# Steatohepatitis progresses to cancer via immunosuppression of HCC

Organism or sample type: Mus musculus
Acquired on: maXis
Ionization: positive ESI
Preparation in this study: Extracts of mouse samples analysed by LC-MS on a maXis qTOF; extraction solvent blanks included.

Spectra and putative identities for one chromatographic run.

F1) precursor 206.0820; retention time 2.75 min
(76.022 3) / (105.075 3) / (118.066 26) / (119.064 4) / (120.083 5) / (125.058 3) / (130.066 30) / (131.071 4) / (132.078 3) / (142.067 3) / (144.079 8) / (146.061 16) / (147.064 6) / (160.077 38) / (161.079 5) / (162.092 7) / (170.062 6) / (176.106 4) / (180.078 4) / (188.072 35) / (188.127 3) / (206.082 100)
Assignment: Tentative: Indolelactic acid (C11H11NO3, [M+H]+), O=C(O)C(O)Cc1c[nH]c2ccccc12, or a close isomer.
Peaks: 118.066 C8H8N+ (C3H4O3 lost) | 130.066 C9H8N+ (C2H4O3 lost) | 146.061 C9H8NO+ (C2H4O2 lost) | 160.077 C10H10NO+ (CH2O2 lost) | 188.072 C11H10NO2+ (H2O lost) | 206.082 C11H12NO3+ (precursor)

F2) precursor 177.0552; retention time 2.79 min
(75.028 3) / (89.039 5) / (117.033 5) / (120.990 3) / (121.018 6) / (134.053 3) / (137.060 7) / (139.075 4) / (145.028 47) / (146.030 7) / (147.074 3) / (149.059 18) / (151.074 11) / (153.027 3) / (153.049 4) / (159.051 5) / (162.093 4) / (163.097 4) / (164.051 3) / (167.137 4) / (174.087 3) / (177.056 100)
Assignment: Ion C10H9O3+, likely [M+H]+ of C10H8O3; structure open.
Peaks: 89.039 C7H5+ (C3H4O3 lost) | 117.033 C8H5O+ (C2H4O2 lost) | 145.028 C9H5O2+ (CH4O lost) | 177.056 C10H9O3+ (precursor)

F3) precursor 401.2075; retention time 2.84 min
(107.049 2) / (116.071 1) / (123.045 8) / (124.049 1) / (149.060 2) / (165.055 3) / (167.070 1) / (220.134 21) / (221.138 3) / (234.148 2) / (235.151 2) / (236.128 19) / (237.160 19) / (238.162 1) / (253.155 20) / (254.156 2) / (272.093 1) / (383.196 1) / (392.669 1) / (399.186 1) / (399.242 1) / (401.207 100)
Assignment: Ion C22H29N2O5+, likely [M+H]+ of C22H28N2O5; structure open.
Peaks: 107.049 C7H7O+ | 123.045 C7H7O2+ | 149.060 C9H9O2+ | 165.055 C9H9O3+ | 167.070 C9H11O3+ | 220.134 C13H18NO2+ (C9H11NO3 lost) | 234.148 C14H20NO2+ (C8H9NO3 lost) | 236.128 C13H18NO3+ (C9H11NO2 lost) | 237.160 C13H21N2O2+ (C9H8O3 lost) | 253.155 C13H21N2O3+ (C9H8O2 lost) | 383.196 C22H27N2O4+ (H2O lost) | 401.207 C22H29N2O5+ (precursor)
Possible structures for C22H28N2O5 [M+H]+ (probability): O=C(CCc1ccc(O)cc1)NCCCCNC(=O)CCc1ccc(O)c(O)c1 (in silico) 0.22 | other 0.78

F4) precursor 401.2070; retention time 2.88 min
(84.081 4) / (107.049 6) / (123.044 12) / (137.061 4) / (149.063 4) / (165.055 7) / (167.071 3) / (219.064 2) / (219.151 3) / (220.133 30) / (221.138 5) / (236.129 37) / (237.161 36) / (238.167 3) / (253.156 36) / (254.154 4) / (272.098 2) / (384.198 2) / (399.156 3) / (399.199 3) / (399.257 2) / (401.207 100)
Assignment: Ion C22H29N2O5+, likely [M+H]+ of C22H28N2O5; structure open.
Peaks: 84.081 C5H10N+ | 107.049 C7H7O+ | 123.044 C7H7O2+ | 137.061 C8H9O2+ | 165.055 C9H9O3+ | 167.071 C9H11O3+ | 219.064 C12H11O4+ (C10H18N2O lost) | 219.151 C13H19N2O+ (C9H10O4 lost) | 220.133 C13H18NO2+ (C9H11NO3 lost) | 236.129 C13H18NO3+ (C9H11NO2 lost) | 237.161 C13H21N2O2+ (C9H8O3 lost) | 253.156 C13H21N2O3+ (C9H8O2 lost) | 254.154 C17H20NO+ (C5H9NO4 lost) | 401.207 C22H29N2O5+ (precursor)
Possible structures for C22H28N2O5 [M+H]+ (probability): O=C(CCc1ccc(O)cc1)NCCCCNC(=O)CCc1ccc(O)c(O)c1 (in silico) 0.22 | other 0.78

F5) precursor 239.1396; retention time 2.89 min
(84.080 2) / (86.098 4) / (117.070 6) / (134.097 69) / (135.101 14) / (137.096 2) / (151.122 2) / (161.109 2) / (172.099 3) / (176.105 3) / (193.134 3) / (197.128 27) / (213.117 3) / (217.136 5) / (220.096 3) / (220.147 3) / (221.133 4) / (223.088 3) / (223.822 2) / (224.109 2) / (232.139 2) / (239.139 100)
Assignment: Ion C12H19N2O3+, likely [M+H]+ of C12H18N2O3; structure open.
Peaks: 86.098 C5H12N+ (C7H7NO3 lost) | 117.070 C9H9+ (C3H10N2O3 lost) | 134.097 C9H12N+ (C3H7NO3 lost) | 193.134 C11H17N2O+ (CH2O2 lost) | 197.128 C10H17N2O2+ (C2H2O lost) | 239.139 C12H19N2O3+ (precursor)
Possible structures for C12H18N2O3 [M+H]+ (probability): CC(=O)NC(CCCCn1cccc1)C(=O)O (in silico) 0.13 | CC(=O)c1cccn1CCCCC(N)C(=O)O (in silico) 0.06 | other 0.81
